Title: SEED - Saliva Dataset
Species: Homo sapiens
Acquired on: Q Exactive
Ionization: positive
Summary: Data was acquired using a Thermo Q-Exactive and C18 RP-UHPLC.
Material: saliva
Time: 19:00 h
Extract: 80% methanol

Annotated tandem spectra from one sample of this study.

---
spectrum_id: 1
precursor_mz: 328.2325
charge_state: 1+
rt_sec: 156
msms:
  59.0496: 26  # C3H7O+
  87.0441: 5  # C4H7O2+
  89.0597: 100  # C4H9O2+
  103.0753: 19  # C5H11O2+
  133.0859: 51  # C6H13O3+
  147.1015: 19  # C7H15O3+
  177.1121: 5  # C8H17O4+
  191.1276: 6
  269.1351: 4
  311.2055: 18  # C14H31O7+ (NH3 lost)
Result: Likely formula C14H30O7 ([M+NH4]+, ion C14H34NO7+). Confidence 0.98.
Chance of each structure for C14H30O7 [M+NH4]+: OCCCOCCOCCOCCOCCOCCCO (0.10) | OCCCOCCCOCCOCCOCCOCCO (in silico) (0.05) | CC(O)COC(C)COCCOCCOCCOCCO (in silico) (0.04) | other (0.81)

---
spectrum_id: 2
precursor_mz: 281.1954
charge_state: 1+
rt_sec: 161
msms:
  57.0339: 4
  59.0496: 100  # C3H7O+
  89.0597: 50  # C4H9O2+
  101.0598: 4
  103.0753: 38  # C5H11O2+
  117.0910: 4  # C6H13O2+
  147.1016: 13  # C7H15O3+
Result: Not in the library, but it fragments like 2,5,8,11,14-Pentaoxahexadecan-16-ol (COCCOCCOCCOCCOCCO) offset by +28.0313 = +C2H4. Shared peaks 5, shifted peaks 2. Formula C13H28O6, [M+H]+. The formula is firmer than the structure.

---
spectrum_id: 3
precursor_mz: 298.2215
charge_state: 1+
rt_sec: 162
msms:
  59.0496: 100  # C3H7O+
  89.0598: 71  # C4H9O2+
  101.0600: 8  # C5H9O2+
  103.0754: 62  # C5H11O2+
  117.0910: 8  # C6H13O2+
  147.1016: 36  # C7H15O3+
  161.1173: 11  # C8H17O3+
  165.1121: 6  # C7H17O4+
  205.1441: 6  # C10H21O4+ (C3H11NO2 lost)
  223.1544: 5  # C10H23O5+ (C3H9NO lost)
  281.1953: 33  # C13H29O6+ (NH3 lost)
Result: Likely formula C13H28O6 ([M+NH4]+, ion C13H32NO6+). Confidence 1.00.
Chance of each structure for C13H28O6 [M+NH4]+: COCCOCCCOCCOCCOCCOC (in silico) (0.09) | OCCCOCCCOCCCOCCOCCO (in silico) (0.03) | other (0.88)

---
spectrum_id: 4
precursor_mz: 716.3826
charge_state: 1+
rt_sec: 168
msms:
  70.0654: 100  # C4H8N+
  86.0965: 75  # C5H12N+
  157.0972: 30  # C7H13N2O2+
  167.0815: 76  # C8H11N2O2+
  185.0921: 46  # C8H13N2O3+
  199.1804: 11  # C11H23N2O+
  280.1650: 39  # C14H22N3O3+
  298.1754: 29  # C14H24N3O4+
  365.1457: 19
  383.1564: 13
  478.2296: 12
  496.2400: 19
  500.3078: 17
  514.2505: 11  # C22H36N5O9+
Result: Likely formula C31H53N7O12 ([M+H]+, ion C31H54N7O12+). Likely class: Polypeptides. Confidence 0.98.

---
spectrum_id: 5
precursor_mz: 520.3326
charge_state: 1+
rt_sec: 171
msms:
  70.0654: 7
  87.0442: 7  # C4H7O2+
  89.0598: 100  # C4H9O2+
  133.0859: 60  # C6H13O3+
  177.1123: 18  # C8H17O4+
  503.3051: 6  # C22H47O12+ (NH3 lost)
Result: The ion is C22H50NO12+. Confidence 0.98.

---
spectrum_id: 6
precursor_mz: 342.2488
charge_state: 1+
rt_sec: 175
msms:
  59.0496: 55  # C3H7O+
  86.0966: 11
  87.0441: 6  # C4H7O2+
  89.0598: 100  # C4H9O2+
  101.0595: 7  # C5H9O2+
  103.0754: 41  # C5H11O2+
  105.0334: 10  # C7H5O+
  133.0859: 59  # C6H13O3+
  147.1017: 25  # C7H15O3+
  161.1175: 6  # C8H17O3+
  163.0758: 10  # C10H11O2+
  191.1284: 10
  205.1441: 5
  325.2220: 19  # C15H33O7+ (NH3 lost)
Result: Likely formula C15H32O7 ([M+NH4]+, ion C15H36NO7+). Confidence 0.99.
Chance of each structure for C15H32O7 [M+NH4]+: CCOCCOCCOCCOCCOCCOCCOC (0.11) | COCCOCCCOCCOCCOCCOCCOC (in silico) (0.08) | OCCCOCCCOCCCOCCOCCOCCO (in silico) (0.03) | other (0.78)

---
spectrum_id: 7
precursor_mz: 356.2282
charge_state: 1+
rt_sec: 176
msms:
  59.0496: 4  # C3H7O+
  70.0654: 5
  86.0965: 5
  87.0441: 100  # C4H7O2+
  89.0598: 14  # C4H9O2+
  101.0596: 11  # C5H9O2+
  103.0391: 7  # C4H7O3+
  117.0547: 4  # C5H9O3+
  133.0858: 7  # C6H13O3+
Result: Likely formula C15H30O8 ([M+NH4]+, ion C15H34NO8+). Confidence 0.97.

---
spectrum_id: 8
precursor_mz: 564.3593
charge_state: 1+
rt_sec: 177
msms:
  87.0441: 10  # C4H7O2+
  89.0598: 100  # C4H9O2+
  133.0859: 66  # C6H13O3+
  177.1123: 19  # C8H17O4+
Result: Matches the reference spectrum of dodecaethylene glycol. Formula C24H50O13, ion [M+NH4]+, structure OCCOCCOCCOCCOCCOCCOCCOCCOCCOCCOCCOCCO.

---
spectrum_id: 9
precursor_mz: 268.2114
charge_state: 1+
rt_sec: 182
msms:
  59.0496: 93  # C3H7O+
  73.0651: 100  # C4H9O+
  87.0806: 51  # C5H11O+
  89.0597: 80  # C4H9O2+
  91.9279: 9
  103.0753: 25  # C5H11O2+
  117.0910: 80  # C6H13O2+
  120.0810: 7
  131.1066: 29  # C7H15O2+
  133.0857: 27  # C6H13O3+
  147.1014: 7  # C7H15O3+
  175.1333: 16  # C9H19O3+ (C3H11NO2 lost)
  195.1230: 24  # C8H19O5+ (C4H11N lost)
  251.1835: 32
Result: Likely formula C12H26O5 ([M+NH4]+, ion C12H30NO5+). Confidence 0.99.
Chance of each structure for C12H26O5 [M+NH4]+: 1-[2-[2-[2-(2-methoxyethoxy)ethoxy]ethoxy]ethoxy]propane, CCCOCCOCCOCCOCCOC (0.30) | other (0.70)

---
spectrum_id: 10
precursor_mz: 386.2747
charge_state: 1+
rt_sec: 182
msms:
  59.0496: 43  # C3H7O+
  86.0965: 5
  87.0440: 7  # C4H7O2+
  89.0597: 100  # C4H9O2+
  101.0596: 7  # C5H9O2+
  103.0754: 37  # C5H11O2+
  133.0858: 41  # C6H13O3+
  147.1016: 30  # C7H15O3+
  161.1173: 5  # C8H17O3+
  191.1273: 10  # C9H19O4+
  205.1431: 5  # C10H21O4+
  369.2487: 11  # C17H37O8+ (NH3 lost)
Result: Likely formula C17H36O8 ([M+NH4]+, ion C17H40NO8+). Confidence 0.99.

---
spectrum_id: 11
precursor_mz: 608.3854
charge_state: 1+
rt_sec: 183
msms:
  87.0441: 12  # C4H7O2+
  89.0598: 100  # C4H9O2+
  133.0859: 59  # C6H13O3+
  177.1122: 16  # C8H17O4+
Result: Formula C26H54O14, ion [M+NH4]+. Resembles HO-PEG13-OH (C(O)COCCOCCOCCOCCOCCOCCOCCOCCOCCOCCOCCOCCO) but not peak for peak; possibly an isomer.

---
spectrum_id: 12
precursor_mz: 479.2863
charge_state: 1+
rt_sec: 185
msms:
  86.0965: 100  # C5H12N+
  120.0808: 58  # C8H10N+
  199.1804: 4  # C11H23N2O+
  219.1341: 28  # C9H19N2O4+
  233.1649: 52  # C14H21N2O+
  261.1595: 42  # C15H21N2O2+
Result: The ion is C24H39N4O6+. Confidence 1.00.

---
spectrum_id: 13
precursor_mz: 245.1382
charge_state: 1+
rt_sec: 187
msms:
  55.0547: 19  # C4H7+
  67.0546: 7  # C5H7+
  81.0702: 8  # C6H9+
  83.0856: 25  # C6H11+
  86.0967: 7
  97.1012: 83  # C7H13+
  107.0854: 25  # C8H11+
  120.0807: 8
  125.0961: 100  # C8H13O+
  143.1068: 7  # C8H15O2+
  171.1013: 8  # C9H15O3+ (C3H6O2 lost)
  189.1123: 75  # C9H17O4+ (C3H4O lost)
  227.1282: 29  # C12H19O4+ (H2O lost)
  245.1379: 75  # C12H21O5+ (precursor)
Result: The ion is C12H21O5+. Confidence 1.00.

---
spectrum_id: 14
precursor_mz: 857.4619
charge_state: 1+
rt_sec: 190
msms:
  70.0654: 87  # C4H8N+
  72.0811: 11  # C4H10N+
  86.0965: 12  # C5H12N+
  183.1492: 68  # C10H19N2O+
  185.1648: 9  # C10H21N2O+
  187.1077: 14  # C8H15N2O3+
  211.1442: 100  # C11H19N2O2+
  215.1026: 11
  282.2174: 6  # C15H28N3O2+
  310.2119: 41  # C16H28N3O3+
  312.1548: 18
  423.2964: 7
  425.2397: 17
  524.3062: 16
Result: Likely formula C38H64N8O14 ([M+H]+, ion C38H65N8O14+). Confidence 0.98.

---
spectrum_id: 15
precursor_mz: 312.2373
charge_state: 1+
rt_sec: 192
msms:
  59.0496: 85  # C3H7O+
  70.0653: 31
  73.0650: 100  # C4H9O+
  87.0805: 25  # C5H11O+
  89.0597: 54  # C4H9O2+
  103.0753: 40  # C5H11O2+
  117.0910: 64  # C6H13O2+
  131.1066: 26  # C7H15O2+
  133.0861: 22  # C6H13O3+
  147.1017: 15  # C7H15O3+
  161.1173: 17  # C8H17O3+
  187.1078: 10
  295.2107: 24  # C14H31O6+ (NH3 lost)
Result: The ion is C14H34NO6+. Confidence 0.98.

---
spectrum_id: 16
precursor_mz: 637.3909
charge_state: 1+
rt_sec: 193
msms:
  70.0654: 69  # C4H8N+
  72.0810: 10  # C4H10N+
  86.0964: 6  # C5H12N+
  183.1492: 70  # C10H19N2O+
  187.1076: 21  # C8H15N2O3+
  211.1441: 100  # C11H19N2O2+
  212.1472: 6
  215.1028: 9
  282.2175: 6  # C15H28N3O2+
  310.2117: 46  # C16H28N3O3+
  312.1545: 14  # C14H22N3O5+
  423.2967: 6
  425.2393: 20  # C20H33N4O6+
  524.3074: 12  # C25H42N5O7+
Result: Likely formula C31H52N6O8 ([M+H]+, ion C31H53N6O8+). Confidence 0.99.

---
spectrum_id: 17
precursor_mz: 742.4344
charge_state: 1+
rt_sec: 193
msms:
  70.0654: 72  # C4H8N+
  72.0810: 9  # C4H10N+
  86.0964: 11  # C5H12N+
  183.1491: 69  # C10H19N2O+
  185.1649: 11  # C10H21N2O+
  187.1077: 16  # C8H15N2O3+
  211.1441: 100  # C11H19N2O2+
  215.1027: 10
  310.2117: 43  # C16H28N3O3+
  312.1545: 18  # C14H22N3O5+
  423.2965: 7
  425.2395: 18
  524.3079: 10
  528.3387: 11
Result: Likely formula C34H59N7O11 ([M+H]+, ion C34H60N7O11+). Confidence 1.00.

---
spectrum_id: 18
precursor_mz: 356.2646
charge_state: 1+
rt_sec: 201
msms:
  59.0496: 66  # C3H7O+
  70.0654: 17
  73.0650: 61  # C4H9O+
  86.0966: 100
  87.0804: 20  # C5H11O+
  89.0597: 58  # C4H9O2+
  103.0754: 30  # C5H11O2+
  117.0909: 65  # C6H13O2+
  131.1067: 17  # C7H15O2+
  132.1021: 55
  133.0859: 22  # C6H13O3+
  147.1014: 16  # C7H15O3+
  197.1281: 31
  297.1664: 21
Result: The ion is C16H38NO7+. Likely class: Organooxygen compounds. Confidence 0.99.

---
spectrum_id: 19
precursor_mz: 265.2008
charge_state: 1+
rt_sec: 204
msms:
  57.0340: 15  # C3H5O+
  59.0496: 100  # C3H7O+
  73.0650: 87  # C4H9O+
  87.0805: 8  # C5H11O+
  89.0597: 4  # C4H9O2+
  117.0909: 13  # C6H13O2+
  131.1064: 22  # C7H15O2+
Result: Likely formula C13H28O5 ([M+H]+, ion C13H29O5+). Confidence 0.99.
Chance of each structure for C13H28O5 [M+H]+: 3-[3-[3-(3-methoxypropoxy)propoxy]propoxy]propan-1-ol, COCCCOCCCOCCCOCCCO (0.14) | CCOCCOCCCOCCCOCCCO (in silico) (0.05) | other (0.81)

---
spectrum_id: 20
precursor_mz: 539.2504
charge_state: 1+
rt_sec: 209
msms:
  70.0655: 100  # C4H8N+
  120.0809: 14  # C8H10N+
  231.1136: 7  # C13H15N2O2+
  249.1237: 9  # C13H17N2O3+
  263.1389: 85  # C14H19N2O3+
  264.1424: 6
Result: The ion is C28H35N4O7+. Confidence 0.99.
